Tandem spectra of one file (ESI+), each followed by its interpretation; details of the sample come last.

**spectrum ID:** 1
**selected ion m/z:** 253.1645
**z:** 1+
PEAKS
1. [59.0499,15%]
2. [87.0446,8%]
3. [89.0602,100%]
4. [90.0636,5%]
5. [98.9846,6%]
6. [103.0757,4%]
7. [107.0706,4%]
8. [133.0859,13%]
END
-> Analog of Tetraethyleneglycol monobutyl ether (CCCCOCCOCCOCCOCCO); mass difference +1.9793, +O -CH2. So [M+H]+ of C11H24O6. Treat the relationship as a lead only. Retention time: 532 s.
Peak assignments: 59.0499 C3H7O+ | 87.0446 C4H7O2+ | 89.0602 C4H9O2+ | 103.0757 C5H11O2+ | 107.0706 C4H11O3+ | 133.0859 C6H13O3+

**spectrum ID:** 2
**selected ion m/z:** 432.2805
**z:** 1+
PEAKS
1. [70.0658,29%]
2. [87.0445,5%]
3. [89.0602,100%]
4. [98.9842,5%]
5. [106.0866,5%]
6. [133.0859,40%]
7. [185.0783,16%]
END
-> Ion formula C18H42NO10+; adduct and structure open. Class: Organooxygen compounds. Retention time: 588 s.
Peak assignments: 87.0445 C4H7O2+ | 89.0602 C4H9O2+ | 133.0859 C6H13O3+

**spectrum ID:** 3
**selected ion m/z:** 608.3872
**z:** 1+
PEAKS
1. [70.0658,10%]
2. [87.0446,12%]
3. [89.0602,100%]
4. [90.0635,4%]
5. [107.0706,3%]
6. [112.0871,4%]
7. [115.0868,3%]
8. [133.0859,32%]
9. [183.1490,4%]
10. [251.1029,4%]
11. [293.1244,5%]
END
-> [M+NH4]+ of C26H54O14: HO-PEG13-OH, OCCOCCOCCOCCOCCOCCOCCOCCOCCOCCOCCOCCOCCO. Retention time: 583 s.
Ranked candidates for C26H54O14 [M+NH4]+: HO-PEG13-OH, OCCOCCOCCOCCOCCOCCOCCOCCOCCOCCOCCOCCOCCO, p=95% | other, p=5%
Peak assignments: 87.0446 C4H7O2+ | 89.0602 C4H9O2+ (*CCOCCO) | 133.0859 C6H13O3+ (*CCOCCOCCO) | 293.1244 C12H21O8+

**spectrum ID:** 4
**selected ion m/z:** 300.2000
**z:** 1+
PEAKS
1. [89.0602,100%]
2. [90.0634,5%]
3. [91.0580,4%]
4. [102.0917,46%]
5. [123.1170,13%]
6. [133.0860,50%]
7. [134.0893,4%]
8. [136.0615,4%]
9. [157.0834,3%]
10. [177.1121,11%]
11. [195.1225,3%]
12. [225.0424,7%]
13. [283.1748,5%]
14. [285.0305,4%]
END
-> Ion formula C12H30NO7+; adduct and structure open. Retention time: 493 s.
Peak assignments: 89.0602 C4H9O2+ | 123.1170 C9H15+ | 133.0860 C6H13O3+

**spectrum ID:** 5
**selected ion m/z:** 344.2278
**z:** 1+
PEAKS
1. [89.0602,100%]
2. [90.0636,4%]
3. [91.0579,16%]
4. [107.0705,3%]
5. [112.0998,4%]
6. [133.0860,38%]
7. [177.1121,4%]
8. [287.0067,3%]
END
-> [M+NH4]+ of C14H30O8: heptaethylene glycol, OCCOCCOCCOCCOCCOCCOCCO. Retention time: 566 s.
Ranked candidates for C14H30O8 [M+NH4]+: heptaethylene glycol, OCCOCCOCCOCCOCCOCCOCCO, p=92% | other, p=8%
Peak assignments: 89.0602 C4H9O2+ (*CCOCCO) | 133.0860 C6H13O3+ (*CCOCCOCCO)

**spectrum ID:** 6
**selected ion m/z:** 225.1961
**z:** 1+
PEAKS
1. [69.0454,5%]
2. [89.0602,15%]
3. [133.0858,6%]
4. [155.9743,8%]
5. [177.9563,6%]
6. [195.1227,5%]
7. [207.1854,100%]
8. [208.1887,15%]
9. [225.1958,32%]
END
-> Ion C13H25N2O+, likely [M+H]+ of C13H24N2O; structure open. Retention time: 590 s.
Ranked candidates for C13H24N2O [M+H]+: 1-(1H-imidazol-2-yl)decan-1-ol, CCCCCCCCCC(O)c1ncc[nH]1, p=19% | 1-(1H-imidazol-2-yl)decan-2-ol, CCCCCCCCC(O)Cc1ncc[nH]1, p=12% | CCCCCCCCCC(O)c1cnc[nH]1 (in silico), p=4% | other, p=65%
Peak assignments: 69.0454 C3H5N2+ | 207.1854 C13H23N2+ | 225.1958 C13H25N2O+ (precursor)

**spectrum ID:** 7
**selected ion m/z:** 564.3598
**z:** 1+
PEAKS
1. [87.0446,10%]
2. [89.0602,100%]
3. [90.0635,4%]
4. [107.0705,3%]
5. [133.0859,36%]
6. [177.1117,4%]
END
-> Tentative: dodecaethylene glycol (C24H50O13, [M+NH4]+), OCCOCCOCCOCCOCCOCCOCCOCCOCCOCCOCCOCCO, or a close isomer. Retention time: 577 s.
Peak assignments: 87.0446 C4H7O2+ | 89.0602 C4H9O2+ | 133.0859 C6H13O3+

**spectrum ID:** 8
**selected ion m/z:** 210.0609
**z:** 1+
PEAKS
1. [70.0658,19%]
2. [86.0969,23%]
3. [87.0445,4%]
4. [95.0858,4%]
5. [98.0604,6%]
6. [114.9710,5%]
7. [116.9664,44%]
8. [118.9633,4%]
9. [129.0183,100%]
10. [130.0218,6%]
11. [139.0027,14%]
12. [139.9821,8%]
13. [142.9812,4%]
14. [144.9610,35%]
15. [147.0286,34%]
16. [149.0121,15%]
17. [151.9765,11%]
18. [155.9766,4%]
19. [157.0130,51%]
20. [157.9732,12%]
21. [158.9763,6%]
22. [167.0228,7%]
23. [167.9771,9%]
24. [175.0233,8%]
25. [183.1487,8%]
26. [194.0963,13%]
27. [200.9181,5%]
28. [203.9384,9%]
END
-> Ion formula C6H12NO7+; adduct and structure open. Retention time: 423 s.
Peak assignments: 87.0445 C4H7O2+ | 129.0183 C5H5O4+ | 147.0286 C5H7O5+ | 157.0130 C6H5O5+

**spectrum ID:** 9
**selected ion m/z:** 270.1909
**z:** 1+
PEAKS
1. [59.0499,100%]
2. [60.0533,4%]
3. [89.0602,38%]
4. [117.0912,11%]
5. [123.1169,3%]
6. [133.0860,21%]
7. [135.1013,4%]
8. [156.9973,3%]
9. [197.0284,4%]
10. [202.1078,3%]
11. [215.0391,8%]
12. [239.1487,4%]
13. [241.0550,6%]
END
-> Ion formula C11H28NO6+; adduct and structure open. Class: Organooxygen compounds. Retention time: 508 s.
Ranked candidates for C11H24O6 [M+NH4]+: 2,5,8,11,14-Pentaoxahexadecan-16-ol, COCCOCCOCCOCCOCCO, p=38% | COCCOCCOCOCCOCCOC, p=11% | other, p=51%
Peak assignments: 59.0499 C3H7O+ | 89.0602 C4H9O2+ | 117.0912 C6H13O2+ | 133.0860 C6H13O3+

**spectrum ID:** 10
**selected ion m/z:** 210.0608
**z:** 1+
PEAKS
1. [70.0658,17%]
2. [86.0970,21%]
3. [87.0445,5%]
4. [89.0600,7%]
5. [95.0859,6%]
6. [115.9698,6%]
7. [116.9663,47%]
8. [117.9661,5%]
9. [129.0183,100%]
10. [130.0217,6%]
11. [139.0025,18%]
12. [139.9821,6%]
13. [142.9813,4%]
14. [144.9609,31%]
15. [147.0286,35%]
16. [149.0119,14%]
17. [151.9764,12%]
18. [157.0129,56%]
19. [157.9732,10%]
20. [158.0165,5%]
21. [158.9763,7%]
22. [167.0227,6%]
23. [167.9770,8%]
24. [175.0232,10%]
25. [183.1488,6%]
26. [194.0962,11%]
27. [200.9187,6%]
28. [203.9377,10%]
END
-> Ion formula C6H12NO7+; adduct and structure open. Retention time: 397 s.
Peak assignments: 87.0445 C4H7O2+ | 89.0600 C4H9O2+ | 129.0183 C5H5O4+ | 147.0286 C5H7O5+ | 157.0129 C6H5O5+

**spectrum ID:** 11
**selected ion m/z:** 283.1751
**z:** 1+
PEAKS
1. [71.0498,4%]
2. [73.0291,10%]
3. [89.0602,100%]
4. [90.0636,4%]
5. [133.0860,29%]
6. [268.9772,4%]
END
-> Formula C12H26O7, ion [M+H]+. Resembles Hexaethylene glycol (OCCOCCOCCOCCOCCOCCO) but not peak for peak; possibly an isomer. Retention time: 555 s.
Peak assignments: 89.0602 C4H9O2+ | 133.0860 C6H13O3+

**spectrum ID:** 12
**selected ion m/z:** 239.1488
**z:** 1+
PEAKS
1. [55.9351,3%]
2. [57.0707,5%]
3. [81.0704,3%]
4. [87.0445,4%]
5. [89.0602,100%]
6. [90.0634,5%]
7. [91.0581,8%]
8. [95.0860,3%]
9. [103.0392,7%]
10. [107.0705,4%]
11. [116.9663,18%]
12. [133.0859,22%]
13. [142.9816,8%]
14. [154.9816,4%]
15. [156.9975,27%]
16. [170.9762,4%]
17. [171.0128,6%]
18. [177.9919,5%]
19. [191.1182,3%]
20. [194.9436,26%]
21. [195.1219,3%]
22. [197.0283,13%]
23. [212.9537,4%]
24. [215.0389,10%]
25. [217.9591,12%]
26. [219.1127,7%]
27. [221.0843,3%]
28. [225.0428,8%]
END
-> Ion C10H23O6+, likely [M+H]+ of C10H22O6; structure open. Retention time: 462 s.
Ranked candidates for C10H22O6 [M+H]+: pentaethylene glycol, OCCOCCOCCOCCOCCO, p=45% | other, p=55%
Peak assignments: 57.0707 C4H9+ | 89.0602 C4H9O2+ | 103.0392 C4H7O3+ | 107.0705 C4H11O3+ | 133.0859 C6H13O3+

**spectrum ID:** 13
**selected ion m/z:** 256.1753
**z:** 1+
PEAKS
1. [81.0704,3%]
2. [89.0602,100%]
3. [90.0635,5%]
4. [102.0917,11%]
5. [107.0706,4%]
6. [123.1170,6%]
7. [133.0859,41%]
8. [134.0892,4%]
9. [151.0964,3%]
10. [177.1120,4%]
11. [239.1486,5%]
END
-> Ion formula C10H26NO6+; adduct and structure open. Retention time: 495 s.
Peak assignments: 89.0602 C4H9O2+ | 107.0706 C4H11O3+ | 123.1170 C9H15+ | 133.0859 C6H13O3+ | 177.1120 C8H17O4+

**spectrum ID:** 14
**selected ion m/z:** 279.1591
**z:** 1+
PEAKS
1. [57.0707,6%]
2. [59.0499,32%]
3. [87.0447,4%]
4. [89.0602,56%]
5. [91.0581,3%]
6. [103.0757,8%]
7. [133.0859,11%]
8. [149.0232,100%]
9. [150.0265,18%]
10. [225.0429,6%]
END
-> Ion C16H23O4+, likely [M+H]+ of C16H22O4; structure open. Retention time: 593 s.
Ranked candidates for C16H22O4 [M+H]+: Dibutyl phthalate, CCCCOC(=O)c1ccccc1C(=O)OCCCC, p=26% | Diisobutyl phthalate, CC(C)COC(=O)c1ccccc1C(=O)OCC(C)C, p=8% | other, p=66%
Peak assignments: 57.0707 C4H9+ | 59.0499 C3H7O+ | 87.0447 C4H7O2+ | 103.0757 C5H11O2+ | 149.0232 C8H5O3+

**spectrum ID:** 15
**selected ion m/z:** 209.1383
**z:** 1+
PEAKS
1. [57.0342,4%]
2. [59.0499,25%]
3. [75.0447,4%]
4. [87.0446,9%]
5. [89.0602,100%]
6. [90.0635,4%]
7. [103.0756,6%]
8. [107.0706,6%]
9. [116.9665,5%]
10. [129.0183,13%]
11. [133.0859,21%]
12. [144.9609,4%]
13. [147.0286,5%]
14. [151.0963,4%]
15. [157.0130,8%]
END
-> Ion C9H21O5+, likely [M+H]+ of C9H20O5; structure open. Retention time: 511 s.
Ranked candidates for C9H20O5 [M+H]+: 2-[2-[2-(2-hydroxyethoxy)ethoxy]ethoxy]propan-1-ol, CC(CO)OCCOCCOCCO (in silico), p=16% | COCCOCCOCCOCCO, p=6% | other, p=78%
Peak assignments: 59.0499 C3H7O+ | 87.0446 C4H7O2+ | 89.0602 C4H9O2+ | 103.0756 C5H11O2+ | 107.0706 C4H11O3+ | 133.0859 C6H13O3+ | 151.0963 C6H15O4+

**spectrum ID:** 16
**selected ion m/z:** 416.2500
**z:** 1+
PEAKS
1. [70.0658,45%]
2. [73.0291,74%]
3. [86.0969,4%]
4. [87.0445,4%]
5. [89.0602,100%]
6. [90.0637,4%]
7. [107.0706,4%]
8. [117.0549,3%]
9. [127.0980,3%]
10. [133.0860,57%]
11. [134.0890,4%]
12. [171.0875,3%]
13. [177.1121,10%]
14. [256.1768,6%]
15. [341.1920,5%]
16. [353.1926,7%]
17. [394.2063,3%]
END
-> Ion formula C17H38NO10+; adduct and structure open. Class: Carboxylic acids and derivatives. Retention time: 591 s.
Peak assignments: 73.0291 C3H5O2+ | 87.0445 C4H7O2+ | 89.0602 C4H9O2+ | 133.0860 C6H13O3+ | 177.1121 C8H17O4+

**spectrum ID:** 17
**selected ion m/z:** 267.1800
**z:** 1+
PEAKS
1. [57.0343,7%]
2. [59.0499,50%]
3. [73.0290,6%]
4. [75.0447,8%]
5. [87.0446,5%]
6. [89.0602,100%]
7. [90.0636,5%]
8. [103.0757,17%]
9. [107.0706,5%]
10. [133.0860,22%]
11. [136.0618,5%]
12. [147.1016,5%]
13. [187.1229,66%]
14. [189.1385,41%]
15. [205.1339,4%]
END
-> Ion C12H27O6+, likely [M+H]+ of C12H26O6; structure open. Class: Organooxygen compounds. Retention time: 560 s.
Ranked candidates for C12H26O6 [M+H]+: CC(O)COCCOCCOCCOCC(C)O, p=8% | CC(CO)OCCOCCOCCOC(C)CO, p=5% | OCCCOCCOCCOCCOCCCO, p=5% | CC(CO)OCC(C)OCCOCCOCCO (in silico), p=4% | CC(O)COC(C)COCCOCCOCCO (in silico), p=3% | other, p=75%
Peak assignments: 57.0343 C3H5O+ | 59.0499 C3H7O+ | 73.0290 C3H5O2+ | 75.0447 C3H7O2+ | 87.0446 C4H7O2+ | 89.0602 C4H9O2+ | 103.0757 C5H11O2+ | 107.0706 C4H11O3+ | 133.0860 C6H13O3+ | 147.1016 C7H15O3+

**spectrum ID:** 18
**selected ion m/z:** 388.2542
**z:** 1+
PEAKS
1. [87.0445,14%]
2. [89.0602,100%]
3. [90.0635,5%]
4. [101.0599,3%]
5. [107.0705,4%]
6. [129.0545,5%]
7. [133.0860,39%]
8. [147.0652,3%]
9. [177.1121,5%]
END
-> Octaethylene glycol, OCCOCCOCCOCCOCCOCCOCCOCCO or a close isomer (C16H34O9, [M+NH4]+). Retention time: 596 s.
Ranked candidates for C16H34O9 [M+NH4]+: Octaethylene glycol, OCCOCCOCCOCCOCCOCCOCCOCCO, p=45% | other, p=55%
Peak assignments: 87.0445 C4H7O2+ | 89.0602 C4H9O2+ | 129.0545 C6H9O3+ | 133.0860 C6H13O3+ | 177.1121 C8H17O4+

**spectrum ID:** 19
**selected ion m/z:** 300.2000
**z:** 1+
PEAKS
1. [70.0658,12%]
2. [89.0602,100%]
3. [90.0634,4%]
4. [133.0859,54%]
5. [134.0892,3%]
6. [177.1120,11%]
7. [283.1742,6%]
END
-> [M+NH4]+ of C12H26O7: Hexaethylene glycol, OCCOCCOCCOCCOCCOCCO. Retention time: 542 s.
Ranked candidates for C12H26O7 [M+NH4]+: Hexaethylene glycol, OCCOCCOCCOCCOCCOCCO, p=93% | other, p=7%
Peak assignments: 89.0602 C4H9O2+ (*CCOCCO) | 133.0859 C6H13O3+ (*CCOCCOCCO)

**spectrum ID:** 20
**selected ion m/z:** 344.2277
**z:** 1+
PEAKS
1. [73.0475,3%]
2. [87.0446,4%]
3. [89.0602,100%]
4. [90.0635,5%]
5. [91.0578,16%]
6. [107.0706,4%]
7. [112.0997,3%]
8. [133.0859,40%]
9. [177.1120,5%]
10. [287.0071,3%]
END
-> [M+NH4]+ of C14H30O8: heptaethylene glycol, OCCOCCOCCOCCOCCOCCOCCO. Retention time: 592 s.
Ranked candidates for C14H30O8 [M+NH4]+: heptaethylene glycol, OCCOCCOCCOCCOCCOCCOCCO, p=92% | other, p=8%
Peak assignments: 89.0602 C4H9O2+ (*CCOCCO) | 133.0859 C6H13O3+ (*CCOCCOCCO) | 177.1120 C8H17O4+ (*CCOCCOCCOCCO)

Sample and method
Organism or sample type: Theonella swinhoei
Acquired on: Q Exactive
Preparation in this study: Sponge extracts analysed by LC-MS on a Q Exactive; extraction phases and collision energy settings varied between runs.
Project: Theonella swinhoei (white chemotype)
